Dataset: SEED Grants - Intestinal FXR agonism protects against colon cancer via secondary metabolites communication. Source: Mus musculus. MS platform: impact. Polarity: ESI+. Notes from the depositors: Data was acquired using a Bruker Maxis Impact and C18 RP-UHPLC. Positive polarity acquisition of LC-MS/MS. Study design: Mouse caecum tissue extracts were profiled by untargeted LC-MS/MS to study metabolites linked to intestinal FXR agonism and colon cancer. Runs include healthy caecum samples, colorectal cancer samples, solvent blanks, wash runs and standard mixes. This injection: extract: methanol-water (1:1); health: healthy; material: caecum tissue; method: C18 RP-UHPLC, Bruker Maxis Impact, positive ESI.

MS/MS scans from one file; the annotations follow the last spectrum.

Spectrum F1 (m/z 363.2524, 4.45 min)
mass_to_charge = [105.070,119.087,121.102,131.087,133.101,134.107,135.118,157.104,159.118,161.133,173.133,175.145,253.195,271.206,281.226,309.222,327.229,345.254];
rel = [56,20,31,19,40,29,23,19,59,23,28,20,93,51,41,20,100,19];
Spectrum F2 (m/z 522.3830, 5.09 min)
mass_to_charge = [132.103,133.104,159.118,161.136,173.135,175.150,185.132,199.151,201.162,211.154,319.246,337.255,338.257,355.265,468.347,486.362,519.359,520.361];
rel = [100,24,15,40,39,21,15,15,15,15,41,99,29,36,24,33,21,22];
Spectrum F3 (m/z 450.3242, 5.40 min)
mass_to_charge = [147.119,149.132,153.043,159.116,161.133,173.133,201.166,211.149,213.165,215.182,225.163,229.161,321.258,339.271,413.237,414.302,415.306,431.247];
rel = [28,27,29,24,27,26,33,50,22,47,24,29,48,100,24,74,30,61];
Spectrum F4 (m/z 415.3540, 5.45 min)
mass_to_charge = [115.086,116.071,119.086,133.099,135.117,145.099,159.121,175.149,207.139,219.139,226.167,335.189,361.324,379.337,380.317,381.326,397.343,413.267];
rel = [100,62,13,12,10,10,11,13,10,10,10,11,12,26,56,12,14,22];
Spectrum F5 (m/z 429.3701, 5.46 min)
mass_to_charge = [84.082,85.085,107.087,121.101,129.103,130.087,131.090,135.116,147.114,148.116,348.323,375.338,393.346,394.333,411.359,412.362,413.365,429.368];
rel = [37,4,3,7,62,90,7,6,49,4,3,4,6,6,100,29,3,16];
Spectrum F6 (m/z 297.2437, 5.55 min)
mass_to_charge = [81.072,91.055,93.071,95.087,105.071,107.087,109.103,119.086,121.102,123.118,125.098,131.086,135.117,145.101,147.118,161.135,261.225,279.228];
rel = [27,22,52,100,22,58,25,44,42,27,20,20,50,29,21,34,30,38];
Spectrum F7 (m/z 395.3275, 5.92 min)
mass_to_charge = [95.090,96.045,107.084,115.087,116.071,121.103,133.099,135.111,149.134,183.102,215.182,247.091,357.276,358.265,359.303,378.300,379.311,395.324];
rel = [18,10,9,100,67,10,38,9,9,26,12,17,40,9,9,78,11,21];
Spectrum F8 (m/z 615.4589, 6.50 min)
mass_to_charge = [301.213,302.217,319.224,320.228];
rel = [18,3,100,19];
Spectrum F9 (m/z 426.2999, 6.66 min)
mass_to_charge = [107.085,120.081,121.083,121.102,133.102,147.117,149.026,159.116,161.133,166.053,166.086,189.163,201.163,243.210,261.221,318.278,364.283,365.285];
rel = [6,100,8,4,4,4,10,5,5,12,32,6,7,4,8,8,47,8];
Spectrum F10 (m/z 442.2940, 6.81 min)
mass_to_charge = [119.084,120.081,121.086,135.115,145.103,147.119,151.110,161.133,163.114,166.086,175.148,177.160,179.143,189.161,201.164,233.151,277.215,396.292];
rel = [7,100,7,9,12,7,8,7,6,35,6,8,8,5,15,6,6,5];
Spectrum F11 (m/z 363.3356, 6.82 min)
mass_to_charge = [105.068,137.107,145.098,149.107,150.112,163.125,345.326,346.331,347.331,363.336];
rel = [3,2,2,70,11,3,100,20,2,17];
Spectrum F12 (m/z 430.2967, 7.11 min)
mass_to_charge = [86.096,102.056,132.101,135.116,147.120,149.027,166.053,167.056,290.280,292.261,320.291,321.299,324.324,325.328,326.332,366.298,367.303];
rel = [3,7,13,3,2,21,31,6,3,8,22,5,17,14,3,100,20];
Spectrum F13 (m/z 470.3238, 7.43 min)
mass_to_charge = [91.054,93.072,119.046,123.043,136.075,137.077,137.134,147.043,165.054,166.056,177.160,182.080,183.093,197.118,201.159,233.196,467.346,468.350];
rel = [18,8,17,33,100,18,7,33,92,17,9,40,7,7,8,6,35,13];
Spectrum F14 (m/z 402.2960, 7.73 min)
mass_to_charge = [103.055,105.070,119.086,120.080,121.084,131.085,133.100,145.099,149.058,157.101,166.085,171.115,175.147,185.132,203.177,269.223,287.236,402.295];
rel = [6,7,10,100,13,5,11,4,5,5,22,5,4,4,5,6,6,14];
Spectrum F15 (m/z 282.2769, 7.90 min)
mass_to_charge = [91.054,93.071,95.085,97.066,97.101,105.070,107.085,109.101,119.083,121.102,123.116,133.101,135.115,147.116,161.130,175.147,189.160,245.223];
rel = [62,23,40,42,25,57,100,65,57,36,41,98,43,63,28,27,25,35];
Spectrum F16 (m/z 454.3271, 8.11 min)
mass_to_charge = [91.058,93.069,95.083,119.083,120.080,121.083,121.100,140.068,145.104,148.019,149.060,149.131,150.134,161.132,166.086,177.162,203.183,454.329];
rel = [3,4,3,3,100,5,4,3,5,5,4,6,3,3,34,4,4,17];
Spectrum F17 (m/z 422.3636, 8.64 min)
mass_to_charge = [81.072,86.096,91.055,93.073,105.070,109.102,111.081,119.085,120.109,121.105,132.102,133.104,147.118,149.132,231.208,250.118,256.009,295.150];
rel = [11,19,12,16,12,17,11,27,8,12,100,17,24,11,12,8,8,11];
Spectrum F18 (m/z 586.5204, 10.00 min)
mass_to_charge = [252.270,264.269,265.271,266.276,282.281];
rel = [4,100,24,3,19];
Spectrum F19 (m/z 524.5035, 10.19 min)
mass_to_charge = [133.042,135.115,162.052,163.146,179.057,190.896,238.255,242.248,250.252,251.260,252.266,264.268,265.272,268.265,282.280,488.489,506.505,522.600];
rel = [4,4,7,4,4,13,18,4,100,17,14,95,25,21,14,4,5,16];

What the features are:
F1 (363.2524): Ion formula C22H35O4+; adduct and structure open.
Possible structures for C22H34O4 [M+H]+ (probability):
- CC1C(=O)OC2CC3C4CCC5CC(O)C(O)CC5(C)C4CCC3(C)C21 (0.12)
- CC(C(=O)O)C1CCC2C3CCC4CC(O)CCC4(C)C3C(=O)CC12C (0.04)
- something else (0.84)
Annotated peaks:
- 105.070: C8H9+
- 119.087: C9H11+
- 121.102: C9H13+
- 131.087: C10H11+
- 133.101: C10H13+
- 135.118: C10H15+
- 159.118: C12H15+
- 161.133: C12H17+
- 173.133: C13H17+
- 253.195: C19H25+
- 271.206: C19H27O+ loss of C3H8O3
- 281.226: C21H29+ loss of CH6O4
- 309.222: C22H29O+ loss of 3 H2O
- 327.229: C22H31O2+ loss of 2 H2O
F2 (522.3830): Ion C30H52NO6+, likely [M+H]+ of C30H51NO6; structure open.
Possible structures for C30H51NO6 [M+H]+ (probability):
- CC(C)CC(NC(=O)CCC(C)C1CCC2C3C(O)C(O)C4CC(O)CCC4(C)C3CCC12C)C(=O)O (in silico) (0.21)
- something else (0.79)
Annotated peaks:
- 132.103: C6H14NO2+
- 159.118: C12H15+
- 175.150: C13H19+
- 185.132: C14H17+
- 201.162: C15H21+
- 319.246: C17H35O5+
- 337.255: C17H37O6+
- 468.347: C30H46NO3+ loss of 3 H2O
- 486.362: C30H48NO4+ loss of 2 H2O
F3 (450.3242): glycodeoxycholic acid, CC(CCC(=O)NCC(=O)O)C1CCC2C3CCC4CC(O)CCC4(C)C3CC(O)C12C or a close isomer (C26H43NO5, [M+H]+). (p = 0.98).
Possible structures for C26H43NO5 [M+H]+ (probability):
- glycodeoxycholic acid, CC(CCC(=O)NCC(=O)O)C1CCC2C3CCC4CC(O)CCC4(C)C3CC(O)C12C (0.48)
- CC(CCC(=O)NCC(=O)O)C1CCC2C3C(O)CC4CCCCC4(C)C3CC(O)C12C (in silico) (0.06)
- something else (0.46)
Annotated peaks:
- 147.119: C11H15+
- 149.132: C11H17+
- 159.116: C12H15+
- 161.133: C12H17+
- 173.133: C13H17+
- 201.166: C15H21+
- 211.149: C16H19+
- 213.165: C16H21+
- 215.182: C16H23+
- 225.163: C17H21+
- 229.161: C16H21O+
- 321.258: C24H33+
- 339.271: C24H35O+
- 414.302: C26H40NO3+ loss of 2 H2O
F4 (415.3540): Ion C23H47N2O4+, likely [M+H]+ of C23H46N2O4; structure open.
Possible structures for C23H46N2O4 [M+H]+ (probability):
- 3-hydroxyoctadecanoyl ornithine, CCCCCCCCCCCCCCCC(O)CC(=O)NC(CCCN)C(=O)O (0.22)
- CCCCCCC(O)CCCCCCCCCCC(=O)NC(CCCN)C(=O)O (in silico) (0.14)
- something else (0.64)
Annotated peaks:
- 115.086: C5H11N2O+
- 116.071: C5H10NO2+
- 119.086: C9H11+
- 133.099: C5H13N2O2+
- 135.117: C10H15+
- 145.099: C11H13+
- 175.149: C13H19+
- 207.139: C13H19O2+
- 219.139: C14H19O2+
- 361.324: C23H41N2O+ loss of 3 H2O
- 380.317: C23H42NO3+ loss of H2O + NH3
- 397.343: C23H45N2O3+ loss of H2O
F5 (429.3701): Ion C24H49N2O4+, likely [M+H]+ of C24H48N2O4; structure open.
Possible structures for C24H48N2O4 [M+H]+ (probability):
- 6-amino-2-(12-hydroxyoctadecanoylamino)hexanoic acid, CCCCCCC(O)CCCCCCCCCCC(=O)NC(CCCCN)C(=O)O (0.18)
- CCCCCCCCCCCCCCCC(O)CC(=O)NC(CCCCN)C(=O)O (in silico) (0.16)
- something else (0.66)
Annotated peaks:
- 84.082: C5H10N+
- 121.101: C9H13+
- 129.103: C6H13N2O+
- 130.087: C6H12NO2+
- 135.116: C10H15+
- 147.114: C6H15N2O2+
- 393.346: C24H45N2O2+ loss of 2 H2O
- 394.333: C24H44NO3+ loss of H2O + NH3
- 411.359: C24H47N2O3+ loss of H2O
- 429.368: precursor
F6 (297.2437): Ion formula C18H33O3+; adduct and structure open.
Annotated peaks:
- 81.072: C6H9+
- 91.055: C7H7+
- 93.071: C7H9+
- 95.087: C7H11+
- 105.071: C8H9+
- 107.087: C8H11+
- 109.103: C8H13+
- 119.086: C9H11+
- 121.102: C9H13+
- 123.118: C9H15+
- 125.098: C8H13O+
- 131.086: C10H11+
- 135.117: C10H15+
- 145.101: C11H13+
- 147.118: C11H15+
F7 (395.3275): Ion C23H43N2O3+, likely [M+H]+ of C23H42N2O3; structure open.
Annotated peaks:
- 96.045: C5H6NO+
- 107.084: C8H11+
- 115.087: C5H11N2O+
- 116.071: C5H10NO2+
- 121.103: C9H13+
- 133.099: C10H13+
- 135.111: C5H15N2O2+
- 149.134: C11H17+
- 183.102: C10H15O3+
- 215.182: C16H23+
- 359.303: C23H39N2O+ loss of 2 H2O
- 378.300: C23H40NO3+ loss of NH3
- 395.324: precursor
F8 (615.4589): Ion formula C36H64NaO6+; adduct and structure open. Likely class: Fatty Acyls.
F9 (426.2999): Ion C27H40NO3+, likely [M+H]+ of C27H39NO3; structure open. Likely class: Carboxylic acids and derivatives.
Annotated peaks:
- 107.085: C8H11+
- 120.081: C8H10N+
- 121.102: C9H13+
- 133.102: C10H13+
- 147.117: C11H15+
- 159.116: C12H15+
- 161.133: C12H17+
- 166.086: C9H12NO2+
- 189.163: C14H21+
- 201.163: C15H21+
- 243.210: C18H27+
- 261.221: C18H29O+
- 318.278: C21H36NO+
F10 (442.2940): Ion C27H40NO4+, likely [M+H]+ of C27H39NO4; structure open. (p = 0.91).
Annotated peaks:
- 119.084: C9H11+
- 120.081: C8H10N+
- 145.103: C11H13+
- 151.110: C10H15O+
- 161.133: C12H17+
- 166.086: C9H12NO2+
- 175.148: C13H19+
- 179.143: C12H19O+
- 201.164: C15H21+
- 233.151: C15H21O2+
- 277.215: C18H29O2+
- 396.292: C26H38NO2+ loss of CH2O2
F11 (363.3356): Ion C23H43N2O+, likely [M+H]+ of C23H42N2O; structure open. (p = 0.93).
Annotated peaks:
- 149.107: C9H13N2+
- 345.326: C23H41N2+ loss of H2O
- 363.336: precursor
F12 (430.2967): Ion C23H44NO4S+, likely [M+H]+ of C23H43NO4S; structure open. (p = 0.97).
Annotated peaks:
- 102.056: C4H8NO2+
- 132.101: C6H14NO2+
- 149.027: C5H9O3S+
- 166.053: C5H12NO3S+
- 292.261: C19H34NO+
- 320.291: C21H38NO+
- 324.324: C21H42NO+
- 366.298: C22H40NO3+ loss of CH4OS
F13 (470.3238): Ion C29H44NO4+, likely [M+H]+ of C29H43NO4; structure open.
Annotated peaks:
- 91.054: C7H7+
- 123.043: C7H7O2+
- 136.075: C8H10NO+
- 137.134: C10H17+
- 147.043: C9H7O2+
- 165.054: C9H9O3+
- 182.080: C9H12NO3+
- 197.118: C11H17O3+
F14 (402.2960): Ion C25H40NO3+, likely [M+H]+ of C25H39NO3; structure open.
Annotated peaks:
- 103.055: C8H7+
- 105.070: C8H9+
- 119.086: C9H11+
- 120.080: C8H10N+
- 131.085: C10H11+
- 133.100: C10H13+
- 157.101: C12H13+
- 166.085: C9H12NO2+
- 171.115: C13H15+
- 175.147: C13H19+
- 185.132: C14H17+
- 203.177: C15H23+
- 287.236: C20H31O+
F15 (282.2769): Ion formula C18H36NO+; adduct and structure open.
Annotated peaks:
- 91.054: C7H7+
- 93.071: C7H9+
- 95.085: C7H11+
- 97.066: C6H9O+
- 97.101: C7H13+
- 105.070: C8H9+
- 107.085: C8H11+
- 109.101: C8H13+
- 121.102: C9H13+
- 123.116: C9H15+
- 133.101: C10H13+
- 147.116: C11H15+
F16 (454.3271): Ion formula C29H44NO3+; adduct and structure open.
Annotated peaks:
- 120.080: C8H10N+
- 121.100: C9H13+
- 149.131: C11H17+
- 166.086: C9H12NO2+
- 454.329: precursor
F17 (422.3636): Ion formula C26H48NO3+; adduct and structure open.
Annotated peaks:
- 81.072: C6H9+
- 86.096: C5H12N+
- 91.055: C7H7+
- 105.070: C8H9+
- 109.102: C8H13+
- 111.081: C7H11O+
- 119.085: C9H11+
- 132.102: C6H14NO2+
- 147.118: C11H15+
- 149.132: C11H17+
F18 (586.5204): Ion C38H68NO3+, likely [M+H]+ of C38H67NO3; structure open. (p = 0.98).
Annotated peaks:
- 264.269: C18H34N+
- 282.281: C18H36NO+
F19 (524.5035): Ion C33H66NO3+, likely [M+H]+ of C33H65NO3; structure open. Likely class: Sphingolipids.
Annotated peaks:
- 238.255: C16H32N+
- 250.252: C17H32N+
- 252.266: C17H34N+
- 264.268: C18H34N+
- 268.265: C17H34NO+
- 282.280: C18H36NO+
